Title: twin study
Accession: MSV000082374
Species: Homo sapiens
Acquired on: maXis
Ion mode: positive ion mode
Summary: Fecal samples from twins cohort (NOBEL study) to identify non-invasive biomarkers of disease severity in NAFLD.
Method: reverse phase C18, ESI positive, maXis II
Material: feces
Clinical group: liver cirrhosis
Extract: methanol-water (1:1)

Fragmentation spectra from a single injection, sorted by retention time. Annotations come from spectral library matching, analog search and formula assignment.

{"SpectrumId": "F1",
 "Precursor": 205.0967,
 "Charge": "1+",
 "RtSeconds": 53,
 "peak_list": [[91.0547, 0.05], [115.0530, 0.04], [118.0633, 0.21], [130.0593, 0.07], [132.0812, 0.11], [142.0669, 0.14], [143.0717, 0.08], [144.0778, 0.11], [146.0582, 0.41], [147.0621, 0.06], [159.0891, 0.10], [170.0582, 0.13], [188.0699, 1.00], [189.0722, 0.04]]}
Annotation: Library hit: Tryptophan; C11H12N2O2; [M+H]+; NC(Cc1c[nH]c2ccccc12)C(=O)O.
Peak assignments: 188.0699 = C11H10NO2+ loss of NH3; 170.0582 = C11H8NO+ loss of H2O + NH3; 115.0530 = C9H7+ loss of C2H6N2O2; 91.0547 = C7H7+ loss of C4H6N2O2

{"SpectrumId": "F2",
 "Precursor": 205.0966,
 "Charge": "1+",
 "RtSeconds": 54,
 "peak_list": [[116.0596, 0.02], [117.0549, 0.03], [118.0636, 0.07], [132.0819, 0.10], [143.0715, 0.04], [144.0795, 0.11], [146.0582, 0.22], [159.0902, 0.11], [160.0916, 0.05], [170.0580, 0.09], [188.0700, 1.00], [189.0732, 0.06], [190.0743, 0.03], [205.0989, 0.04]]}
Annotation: [M+H]+, C11H12N2O2, c1cccc2c(CC(N)C(=O)O)c[nH]c12, Tryptophan [level 2] The spectrum does not separate it from O=C(O)CNCc1c[nH]c2ccccc12. Class: Organoheterocyclic compounds / Indoles and derivatives.
Peak assignments: 188.0700 = C11H10NO2+ loss of NH3; 159.0902 = C10H11N2+ loss of CH2O2; 144.0795 = C10H10N+ loss of CH3NO2; 118.0636 = C8H8N+ loss of C3H5NO2

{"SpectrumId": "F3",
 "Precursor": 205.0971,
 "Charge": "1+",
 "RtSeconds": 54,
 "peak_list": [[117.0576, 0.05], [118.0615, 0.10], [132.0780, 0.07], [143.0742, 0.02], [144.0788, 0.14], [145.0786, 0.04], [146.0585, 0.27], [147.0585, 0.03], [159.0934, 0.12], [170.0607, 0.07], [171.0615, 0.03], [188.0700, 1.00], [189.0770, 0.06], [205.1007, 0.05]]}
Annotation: Putatively Tryptophan (C11H12N2O2, [M+H]+): NC(Cc1c[nH]c2ccccc12)C(=O)O Ambiguous: O=C(O)CNCc1c[nH]c2ccccc12 fits too. Class: Indoles and derivatives.
Peak assignments: 188.0700 = C11H10NO2+ loss of NH3; 146.0585 = C9H8NO+ loss of C2H5NO

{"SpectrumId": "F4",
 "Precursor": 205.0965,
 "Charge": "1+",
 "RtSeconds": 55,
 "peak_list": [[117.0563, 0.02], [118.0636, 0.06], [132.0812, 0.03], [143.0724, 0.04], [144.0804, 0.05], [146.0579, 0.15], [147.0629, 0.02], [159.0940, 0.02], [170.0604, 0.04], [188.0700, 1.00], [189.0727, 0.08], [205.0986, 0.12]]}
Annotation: Level 2: Tryptophan | C11H12N2O2 | [M+H]+ | NC(Cc1c[nH]c2ccccc12)C(=O)O Alternative with the same formula: O=C(O)CNCc1c[nH]c2ccccc12.
Peak assignments: 205.0986 = C11H13N2O2+ precursor; 188.0700 = C11H10NO2+ loss of NH3; 144.0804 = C10H10N+ loss of CH3NO2; 118.0636 = C8H8N+ loss of C3H5NO2

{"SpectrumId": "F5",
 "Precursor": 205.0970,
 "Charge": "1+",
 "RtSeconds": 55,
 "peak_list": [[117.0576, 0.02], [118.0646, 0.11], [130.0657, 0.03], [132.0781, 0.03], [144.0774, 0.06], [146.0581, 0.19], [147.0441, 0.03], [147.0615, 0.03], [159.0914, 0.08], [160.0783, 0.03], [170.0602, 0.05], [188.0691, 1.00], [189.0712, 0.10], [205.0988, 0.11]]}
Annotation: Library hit: Tryptophan; C11H12N2O2; [M+H]+; NC(Cc1c[nH]c2ccccc12)C(=O)O. The isomer O=C(O)CNCc1c[nH]c2ccccc12 fits about as well. Class: Organoheterocyclic compounds / Indoles and derivatives.
Peak assignments: 188.0691 = C11H10NO2+ loss of NH3; 170.0602 = C11H8NO+ loss of H2O + NH3; 159.0914 = C10H11N2+ loss of CH2O2; 118.0646 = C8H8N+ loss of C3H5NO2

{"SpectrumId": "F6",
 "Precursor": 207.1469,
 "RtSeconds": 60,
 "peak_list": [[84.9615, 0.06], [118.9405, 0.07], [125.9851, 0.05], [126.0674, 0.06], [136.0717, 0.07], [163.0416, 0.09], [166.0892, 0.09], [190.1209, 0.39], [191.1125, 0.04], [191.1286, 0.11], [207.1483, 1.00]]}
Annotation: No annotation.

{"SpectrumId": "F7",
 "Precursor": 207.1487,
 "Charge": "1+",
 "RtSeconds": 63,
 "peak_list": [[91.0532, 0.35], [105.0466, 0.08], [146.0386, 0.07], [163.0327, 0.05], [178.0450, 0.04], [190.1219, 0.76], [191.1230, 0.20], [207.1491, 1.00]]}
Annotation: Ion C12H19N2O+, likely [M+H]+ of C12H18N2O; structure open. Likely class: Benzene and substituted derivatives. Estimated probability 0.97.
Peak assignments: 207.1491 = C12H19N2O+ precursor; 190.1219 = C12H16NO+ loss of NH3; 91.0532 = C7H7+ loss of C5H12N2O
Ranked candidates for C12H18N2O [M+H]+: N-(4-aminobutyl)-2-phenylacetamide, NCCCCNC(=O)Cc1ccccc1 (in silico): 0.23; something else: 0.77

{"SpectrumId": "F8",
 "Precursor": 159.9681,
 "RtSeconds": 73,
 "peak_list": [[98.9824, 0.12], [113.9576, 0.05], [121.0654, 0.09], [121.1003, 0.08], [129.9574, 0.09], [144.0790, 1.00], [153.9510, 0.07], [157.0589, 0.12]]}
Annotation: Unassigned.

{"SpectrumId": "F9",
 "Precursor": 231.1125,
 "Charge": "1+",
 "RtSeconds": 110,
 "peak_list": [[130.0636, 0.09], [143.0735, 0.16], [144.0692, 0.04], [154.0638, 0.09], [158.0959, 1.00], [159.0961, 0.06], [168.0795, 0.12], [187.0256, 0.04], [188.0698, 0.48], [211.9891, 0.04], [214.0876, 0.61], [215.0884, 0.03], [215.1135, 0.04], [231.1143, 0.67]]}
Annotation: [M+H]+, C13H14N2O2, C1c2c([nH]c3ccccc23)C(C)NC1C(=O)O, Tetrahydroharman-3-carboxylic acid [level 2]. Class: Alkaloids and derivatives / Harmala alkaloids.
Peak assignments: 231.1143 = C13H15N2O2+ precursor; 188.0698 = C11H10NO2+ loss of C2H5N; 168.0795 = C12H10N+ loss of CH5NO2; 158.0959 = C11H12N+ loss of C2H3NO2; 154.0638 = C11H8N+ loss of C2H7NO2; 130.0636 = C9H8N+ indolylmethyl (quinolinium)

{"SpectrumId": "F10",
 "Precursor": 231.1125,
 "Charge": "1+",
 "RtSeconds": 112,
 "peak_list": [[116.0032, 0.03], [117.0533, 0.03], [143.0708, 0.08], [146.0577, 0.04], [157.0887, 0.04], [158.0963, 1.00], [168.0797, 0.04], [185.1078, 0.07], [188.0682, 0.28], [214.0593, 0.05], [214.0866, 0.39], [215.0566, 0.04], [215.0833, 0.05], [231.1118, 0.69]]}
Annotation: Putatively Tetrahydroharman-3-carboxylic acid (C13H14N2O2, [M+H]+): CC1NC(C(=O)O)Cc2c1[nH]c1ccccc21. Class: Alkaloids and derivatives / Harmala alkaloids.
Peak assignments: 231.1118 = C13H15N2O2+ precursor; 214.0866 = C13H12NO2+ loss of NH3; 168.0797 = C12H10N+ loss of CH5NO2; 158.0963 = C11H12N+ loss of C2H3NO2

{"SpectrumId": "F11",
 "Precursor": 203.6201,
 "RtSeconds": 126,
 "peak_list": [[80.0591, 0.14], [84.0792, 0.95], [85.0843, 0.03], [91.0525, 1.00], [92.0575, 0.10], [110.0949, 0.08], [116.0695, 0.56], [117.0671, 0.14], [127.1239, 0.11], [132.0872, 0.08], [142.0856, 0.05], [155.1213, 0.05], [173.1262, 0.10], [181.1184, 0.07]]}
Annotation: No annotation.

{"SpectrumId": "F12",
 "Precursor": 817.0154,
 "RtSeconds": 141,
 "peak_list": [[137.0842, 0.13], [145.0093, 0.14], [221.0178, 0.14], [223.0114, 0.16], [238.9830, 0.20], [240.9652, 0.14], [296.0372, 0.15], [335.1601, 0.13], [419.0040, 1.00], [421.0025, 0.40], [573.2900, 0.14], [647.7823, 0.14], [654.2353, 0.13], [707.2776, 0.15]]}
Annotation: No annotation.

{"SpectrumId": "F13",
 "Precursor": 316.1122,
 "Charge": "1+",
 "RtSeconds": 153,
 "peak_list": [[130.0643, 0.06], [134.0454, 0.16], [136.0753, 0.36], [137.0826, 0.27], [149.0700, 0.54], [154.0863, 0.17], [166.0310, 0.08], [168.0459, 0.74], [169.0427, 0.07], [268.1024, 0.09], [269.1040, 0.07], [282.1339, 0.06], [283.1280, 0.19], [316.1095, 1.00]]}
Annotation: Tentative: Omeprazole 4-desmethylthioether (C16H17N3O2S, [M+H]+), COc1ccc2[nH]c(SCc3[nH]cc(C)c(=O)c3C)nc2c1, or a close isomer. (Benzimidazoles).
Peak assignments: 316.1095 = C16H18N3O2S+ precursor; 168.0459 = C8H10NOS+ loss of C8H8N2O; 166.0310 = C8H8NOS+ loss of C8H10N2O; 149.0700 = C8H9N2O+ loss of C8H9NOS; 137.0826 = C8H11NO+•; 136.0753 = C8H10NO+ loss of C8H8N2OS

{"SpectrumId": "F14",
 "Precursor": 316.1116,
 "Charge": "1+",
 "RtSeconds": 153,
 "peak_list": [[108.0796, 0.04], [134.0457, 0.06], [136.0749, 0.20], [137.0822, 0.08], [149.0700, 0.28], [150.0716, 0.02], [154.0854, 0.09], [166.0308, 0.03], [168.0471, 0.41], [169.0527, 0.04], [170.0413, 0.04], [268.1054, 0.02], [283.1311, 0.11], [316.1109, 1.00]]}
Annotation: Level 3: C16H17N3O2S | [M+H]+ | Omeprazole 4-desmethylthioether or isomer | COc1ccc2[nH]c(SCc3[nH]cc(C)c(=O)c3C)nc2c1.
Peak assignments: 316.1109 = C16H18N3O2S+ precursor; 283.1311 = C16H17N3O2+•; 268.1054 = C15H14N3O2+ loss of CH4S; 168.0471 = C8H10NOS+ loss of C8H8N2O; 149.0700 = C8H9N2O+ loss of C8H9NOS; 137.0822 = C8H11NO+•; 136.0749 = C8H10NO+ loss of C8H8N2OS; 108.0796 = C7H10N+

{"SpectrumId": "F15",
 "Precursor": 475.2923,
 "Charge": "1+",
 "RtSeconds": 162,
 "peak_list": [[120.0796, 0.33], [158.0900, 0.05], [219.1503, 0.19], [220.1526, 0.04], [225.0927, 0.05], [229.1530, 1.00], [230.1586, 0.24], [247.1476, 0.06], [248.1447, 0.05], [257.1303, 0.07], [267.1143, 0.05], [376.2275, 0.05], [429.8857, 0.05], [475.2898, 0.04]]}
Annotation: Ion C25H39N4O5+, likely [M+H]+ of C25H38N4O5; structure open. Estimated probability 0.92.
Peak assignments: 475.2898 = C25H39N4O5+ precursor; 257.1303 = C20H17+; 247.1476 = C19H19+; 229.1530 = C11H21N2O3+; 120.0796 = C8H10N+
Ranked candidates for C25H38N4O5 [M+H]+: CCC(C)C(NC(=O)C1CCCN1C(=O)C(Cc1ccccc1)NC(=O)C(N)C(C)C)C(=O)O (in silico): 0.12; CC(C)CC(NC(=O)C1CCCN1C(=O)C(Cc1ccccc1)NC(=O)C(N)C(C)C)C(=O)O (in silico): 0.05; something else: 0.83

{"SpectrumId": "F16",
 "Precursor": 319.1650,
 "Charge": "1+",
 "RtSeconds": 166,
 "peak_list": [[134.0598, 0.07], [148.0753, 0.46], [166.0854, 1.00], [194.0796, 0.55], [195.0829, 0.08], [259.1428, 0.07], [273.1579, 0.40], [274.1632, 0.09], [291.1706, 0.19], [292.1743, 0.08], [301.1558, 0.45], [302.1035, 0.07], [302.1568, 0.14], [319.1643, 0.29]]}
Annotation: Ion C17H23N2O4+, likely [M+H]+ of C17H22N2O4; structure open. Estimated probability 0.94.
Peak assignments: 319.1643 = C17H23N2O4+ precursor; 291.1706 = C16H23N2O3+ loss of CO; 273.1579 = C16H21N2O2+ loss of CH2O2; 259.1428 = C15H19N2O2+ loss of C2H4O2; 194.0796 = C10H12NO3+ loss of C7H11NO; 166.0854 = C9H12NO2+ loss of C8H11NO2; 148.0753 = C9H10NO+ loss of C8H13NO3; 134.0598 = C8H8NO+ loss of C9H15NO3

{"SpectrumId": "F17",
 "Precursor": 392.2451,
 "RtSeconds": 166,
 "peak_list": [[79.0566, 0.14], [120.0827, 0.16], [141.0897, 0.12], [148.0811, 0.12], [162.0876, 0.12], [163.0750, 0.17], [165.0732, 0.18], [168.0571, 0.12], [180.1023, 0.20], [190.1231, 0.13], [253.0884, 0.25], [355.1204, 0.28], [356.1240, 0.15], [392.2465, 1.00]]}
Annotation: Unassigned.

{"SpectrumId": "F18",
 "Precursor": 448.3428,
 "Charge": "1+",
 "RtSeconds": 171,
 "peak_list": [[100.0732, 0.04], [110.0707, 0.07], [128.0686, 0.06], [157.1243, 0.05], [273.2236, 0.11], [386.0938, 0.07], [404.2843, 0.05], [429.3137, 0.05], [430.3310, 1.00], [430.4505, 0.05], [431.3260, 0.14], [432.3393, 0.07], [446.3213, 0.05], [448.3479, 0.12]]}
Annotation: The ion is C27H46NO4+. Likely class: Steroids and steroid derivatives. Estimated probability 0.97.
Peak assignments: 430.3310 = C27H44NO3+ loss of H2O

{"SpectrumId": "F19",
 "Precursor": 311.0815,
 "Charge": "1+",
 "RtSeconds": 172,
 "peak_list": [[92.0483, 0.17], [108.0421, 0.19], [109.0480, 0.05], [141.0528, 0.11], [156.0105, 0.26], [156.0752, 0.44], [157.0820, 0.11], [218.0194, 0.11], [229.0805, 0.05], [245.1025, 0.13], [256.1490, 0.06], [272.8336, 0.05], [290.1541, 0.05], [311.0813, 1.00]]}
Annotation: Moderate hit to Sulfadimethoxine, COc1cc(NS(=O)(=O)c2ccc(N)cc2)nc(OC)n1; C12H14N4O4S as [M+H]+. The formula is firmer than the structure. Alternative with the same formula: Sulfadoxine (COc1ncnc(NS(=O)(=O)c2ccc(N)cc2)c1OC).
Peak assignments: 311.0813 = C12H15N4O4S+ precursor; 245.1025 = C12H13N4O2+ loss of H2O2S; 156.0752 = C6H10N3O2+ loss of C6H5NO2S; 156.0105 = C6H6NO2S+ loss of C6H9N3O2; 141.0528 = C5H7N3O2+•; 92.0483 = C6H6N+

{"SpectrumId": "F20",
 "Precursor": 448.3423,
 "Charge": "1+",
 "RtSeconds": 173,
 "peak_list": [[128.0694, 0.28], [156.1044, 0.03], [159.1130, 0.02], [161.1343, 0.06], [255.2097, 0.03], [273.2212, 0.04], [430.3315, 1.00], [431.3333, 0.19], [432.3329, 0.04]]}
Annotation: The ion is C27H46NO4+. Estimated probability 1.00.
Peak assignments: 430.3315 = C27H44NO3+ loss of H2O; 128.0694 = C6H10NO2+

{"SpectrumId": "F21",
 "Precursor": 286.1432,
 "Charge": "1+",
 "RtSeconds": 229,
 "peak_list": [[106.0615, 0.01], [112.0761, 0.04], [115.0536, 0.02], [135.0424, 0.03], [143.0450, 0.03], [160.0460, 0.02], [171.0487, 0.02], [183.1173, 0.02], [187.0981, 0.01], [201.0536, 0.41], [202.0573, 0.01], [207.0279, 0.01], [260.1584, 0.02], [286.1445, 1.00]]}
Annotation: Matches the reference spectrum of Piperine. Formula C17H19NO3, ion [M+H]+, structure O=C(C=CC=Cc1ccc2c(c1)OCO2)N1CCCCC1. Class: Alkaloids and derivatives.
Peak assignments: 286.1445 = C17H20NO3+ precursor; 201.0536 = C12H9O3+ (piece *C(=O)C=CC=Cc1ccc2c(c1)OCO2); 135.0424 = C8H7O2+ loss of C9H13NO; 115.0536 = C9H7+ loss of C8H13NO3; 112.0761 = C6H10NO+ (piece *C(=O)N1CCCCC1)

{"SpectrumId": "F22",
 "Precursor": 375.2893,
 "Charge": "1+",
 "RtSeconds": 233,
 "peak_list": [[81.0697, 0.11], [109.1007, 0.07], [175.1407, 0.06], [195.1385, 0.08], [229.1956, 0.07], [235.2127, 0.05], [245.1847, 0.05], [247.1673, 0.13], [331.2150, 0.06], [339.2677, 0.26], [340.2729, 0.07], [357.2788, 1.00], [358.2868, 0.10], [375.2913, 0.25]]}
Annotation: The ion is C24H39O3+. Estimated probability 1.00.
Peak assignments: 375.2913 = C24H39O3+ precursor; 358.2868 = C24H38O2+•; 357.2788 = C24H37O2+ loss of H2O; 339.2677 = C24H35O+ loss of 2 H2O; 247.1673 = C16H23O2+ loss of C8H16O; 109.1007 = C8H13+; 81.0697 = C6H9+

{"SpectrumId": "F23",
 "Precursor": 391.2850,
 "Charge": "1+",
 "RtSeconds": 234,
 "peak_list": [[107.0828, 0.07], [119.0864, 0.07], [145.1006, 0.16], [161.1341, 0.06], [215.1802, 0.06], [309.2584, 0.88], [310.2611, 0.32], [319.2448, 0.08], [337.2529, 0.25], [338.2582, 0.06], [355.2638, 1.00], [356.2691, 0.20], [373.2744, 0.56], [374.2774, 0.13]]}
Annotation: Putatively 12-Ketolithocholic acid (C24H38O4, [M+H]+): C1(O)CCC2(C)C(CCC3C2CC(=O)C2(C)C(C(C)CCC(=O)O)CCC32)C1.
Peak assignments: 373.2744 = C24H37O3+ loss of H2O; 355.2638 = C24H35O2+ loss of 2 H2O; 337.2529 = C24H33O+ loss of 3 H2O; 145.1006 = C11H13+

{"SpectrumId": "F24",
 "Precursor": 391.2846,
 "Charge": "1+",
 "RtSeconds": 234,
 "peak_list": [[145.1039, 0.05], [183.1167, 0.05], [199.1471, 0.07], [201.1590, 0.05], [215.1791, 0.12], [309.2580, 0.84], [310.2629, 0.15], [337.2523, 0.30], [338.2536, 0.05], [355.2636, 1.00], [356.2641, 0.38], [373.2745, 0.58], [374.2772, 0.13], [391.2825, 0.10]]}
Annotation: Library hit: 12-Ketolithocholic acid; C24H38O4; [M+H]+; CC(CCC(=O)O)C1CCC2C3CCC4CC(O)CCC4(C)C3CC(=O)C12C. Belongs to Lipids and lipid-like molecules > Steroids and steroid derivatives.
Peak assignments: 391.2825 = C24H39O4+ precursor; 355.2636 = C24H35O2+ loss of 2 H2O; 337.2523 = C24H33O+ loss of 3 H2O; 309.2580 = C23H33+ loss of CH6O4; 215.1791 = C16H23+ loss of C8H16O4; 199.1471 = C15H19+ loss of C9H20O4

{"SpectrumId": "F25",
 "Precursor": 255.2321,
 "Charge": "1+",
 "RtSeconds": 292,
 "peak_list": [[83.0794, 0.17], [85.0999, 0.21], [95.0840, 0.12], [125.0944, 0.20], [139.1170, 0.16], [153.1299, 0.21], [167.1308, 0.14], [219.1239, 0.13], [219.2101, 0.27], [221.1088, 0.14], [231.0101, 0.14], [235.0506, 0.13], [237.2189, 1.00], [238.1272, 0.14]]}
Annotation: The ion is C16H31O2+. Estimated probability 0.99.
Peak assignments: 237.2189 = C16H29O+ loss of H2O; 219.2101 = C16H27+ loss of 2 H2O; 95.0840 = C7H11+ loss of C9H20O2; 85.0999 = C6H13+ loss of C10H18O2

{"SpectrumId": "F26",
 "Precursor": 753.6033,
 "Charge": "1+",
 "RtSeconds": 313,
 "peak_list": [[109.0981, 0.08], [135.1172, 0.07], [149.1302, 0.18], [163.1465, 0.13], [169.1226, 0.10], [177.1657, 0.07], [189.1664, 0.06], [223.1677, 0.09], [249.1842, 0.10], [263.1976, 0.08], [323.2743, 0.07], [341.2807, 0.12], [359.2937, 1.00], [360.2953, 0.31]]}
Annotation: The ion is C48H81O6+. Likely class: Steroids and steroid derivatives. Estimated probability 1.00.
Peak assignments: 359.2937 = C24H39O2+; 341.2807 = C24H37O+; 263.1976 = C17H27O2+; 249.1842 = C16H25O2+; 223.1677 = C14H23O2+; 169.1226 = C10H17O2+; 163.1465 = C12H19+

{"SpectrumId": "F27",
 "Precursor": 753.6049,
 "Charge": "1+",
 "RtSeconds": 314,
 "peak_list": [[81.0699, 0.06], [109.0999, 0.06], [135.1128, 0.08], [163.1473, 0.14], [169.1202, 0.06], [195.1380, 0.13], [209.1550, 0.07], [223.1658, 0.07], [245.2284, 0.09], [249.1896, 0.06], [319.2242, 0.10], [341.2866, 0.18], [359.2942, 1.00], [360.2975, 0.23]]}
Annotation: The ion is C48H81O6+. Likely class: Steroids and steroid derivatives. Estimated probability 1.00.
Peak assignments: 359.2942 = C24H39O2+; 319.2242 = C20H31O3+; 195.1380 = C12H19O2+; 163.1473 = C12H19+; 109.0999 = C8H13+; 81.0699 = C6H9+

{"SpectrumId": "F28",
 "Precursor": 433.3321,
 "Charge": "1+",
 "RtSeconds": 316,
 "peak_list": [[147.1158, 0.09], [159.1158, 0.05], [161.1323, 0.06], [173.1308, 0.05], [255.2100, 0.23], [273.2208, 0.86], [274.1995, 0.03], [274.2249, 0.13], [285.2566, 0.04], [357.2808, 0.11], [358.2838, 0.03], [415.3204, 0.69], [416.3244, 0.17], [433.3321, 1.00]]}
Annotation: The ion is C27H45O4+. Estimated probability 1.00.
Peak assignments: 433.3321 = C27H45O4+ precursor; 415.3204 = C27H43O3+ loss of H2O; 285.2566 = C21H33+ loss of C6H12O4; 273.2208 = C19H29O+ loss of C8H16O3; 255.2100 = C19H27+ loss of C8H18O4; 173.1308 = C13H17+; 161.1323 = C12H17+; 159.1158 = C12H15+; 147.1158 = C11H15+

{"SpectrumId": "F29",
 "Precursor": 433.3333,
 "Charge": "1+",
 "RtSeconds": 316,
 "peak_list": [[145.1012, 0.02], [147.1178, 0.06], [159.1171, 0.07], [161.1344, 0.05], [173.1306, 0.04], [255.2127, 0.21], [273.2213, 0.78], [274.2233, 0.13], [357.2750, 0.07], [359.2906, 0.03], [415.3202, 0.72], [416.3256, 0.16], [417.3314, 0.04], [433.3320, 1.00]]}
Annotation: Ion C27H45O4+, likely [M+H]+ of C27H44O4; structure open. Estimated probability 0.93.
Peak assignments: 433.3320 = C27H45O4+ precursor; 415.3202 = C27H43O3+ loss of H2O; 357.2750 = C24H37O2+ loss of C3H8O2; 273.2213 = C19H29O+ loss of C8H16O3; 173.1306 = C13H17+; 159.1171 = C12H15+

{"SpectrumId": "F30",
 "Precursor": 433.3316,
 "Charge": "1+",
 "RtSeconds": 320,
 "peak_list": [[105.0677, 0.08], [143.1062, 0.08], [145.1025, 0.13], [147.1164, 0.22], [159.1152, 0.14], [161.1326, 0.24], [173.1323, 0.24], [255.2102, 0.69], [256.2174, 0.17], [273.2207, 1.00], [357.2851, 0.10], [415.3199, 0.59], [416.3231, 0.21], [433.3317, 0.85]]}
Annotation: Ion C27H45O4+, likely [M+H]+ of C27H44O4; structure open. Estimated probability 0.95.
Peak assignments: 433.3317 = C27H45O4+ precursor; 415.3199 = C27H43O3+ loss of H2O; 273.2207 = C19H29O+ loss of C8H16O3; 256.2174 = C19H28+•; 255.2102 = C19H27+ loss of C8H18O4; 173.1323 = C13H17+; 161.1326 = C12H17+; 159.1152 = C12H15+; 147.1164 = C11H15+; 143.1062 = C8H15O2+

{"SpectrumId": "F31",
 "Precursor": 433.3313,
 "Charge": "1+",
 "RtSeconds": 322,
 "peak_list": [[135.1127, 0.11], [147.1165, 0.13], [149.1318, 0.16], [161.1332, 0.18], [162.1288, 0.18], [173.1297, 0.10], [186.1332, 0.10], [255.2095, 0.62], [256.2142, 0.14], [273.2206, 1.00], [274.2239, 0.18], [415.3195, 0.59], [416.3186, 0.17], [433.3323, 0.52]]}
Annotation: The ion is C27H45O4+. Estimated probability 0.99.
Peak assignments: 433.3323 = C27H45O4+ precursor; 415.3195 = C27H43O3+ loss of H2O; 273.2206 = C19H29O+ loss of C8H16O3; 255.2095 = C19H27+ loss of C8H18O4; 149.1318 = C11H17+; 147.1165 = C11H15+
Ranked candidates for C27H44O4 [M+H]+: CC1COC(C2(O)OC3CC4C5CCC6CC(O)CCC6(C)C5CCC4(C)C3C2C)C1: 0.19; CC1COC2(OC3CC4C5CCC6CC(O)CCC6(C)C5CCC4(C)C3C2C)C1CO: 0.11; CC1COC2(OC3CC4C5CCC6CC(O)CCC6(C)C5CCC4(C)C3C2C)C(O)C1: 0.10; Barbourgenin, CC1C2C(CC3C4CCC5CC(O)CCC5(C)C4CCC32C)OC12CCC(CO)CO2: 0.04; something else: 0.56

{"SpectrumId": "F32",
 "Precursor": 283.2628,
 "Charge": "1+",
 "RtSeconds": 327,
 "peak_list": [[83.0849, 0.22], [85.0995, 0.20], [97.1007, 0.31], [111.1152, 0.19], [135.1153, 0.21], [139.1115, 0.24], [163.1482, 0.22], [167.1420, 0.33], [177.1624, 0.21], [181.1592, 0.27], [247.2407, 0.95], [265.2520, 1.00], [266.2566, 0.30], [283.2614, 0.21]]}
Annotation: The ion is C18H35O2+. Estimated probability 1.00.
Peak assignments: 283.2614 = C18H35O2+ precursor; 265.2520 = C18H33O+ loss of H2O; 247.2407 = C18H31+ loss of 2 H2O; 167.1420 = C11H19O+ loss of C7H16O; 139.1115 = C9H15O+ loss of C9H20O; 135.1153 = C10H15+ loss of C8H20O2; 97.1007 = C7H13+ loss of C11H22O2; 83.0849 = C6H11+

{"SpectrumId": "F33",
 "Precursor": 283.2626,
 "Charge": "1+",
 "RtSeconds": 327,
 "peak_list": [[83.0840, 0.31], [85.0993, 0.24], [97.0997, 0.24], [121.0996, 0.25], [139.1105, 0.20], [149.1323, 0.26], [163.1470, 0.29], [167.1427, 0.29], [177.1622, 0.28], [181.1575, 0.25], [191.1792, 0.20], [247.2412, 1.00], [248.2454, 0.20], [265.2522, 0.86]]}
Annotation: The ion is C18H35O2+. Estimated probability 1.00.
Peak assignments: 265.2522 = C18H33O+ loss of H2O; 247.2412 = C18H31+ loss of 2 H2O; 181.1575 = C12H21O+ loss of C6H14O; 167.1427 = C11H19O+ loss of C7H16O; 149.1323 = C11H17+ loss of C7H18O2; 139.1105 = C9H15O+ loss of C9H20O; 121.0996 = C9H13+ loss of C9H22O2; 97.0997 = C7H13+ loss of C11H22O2
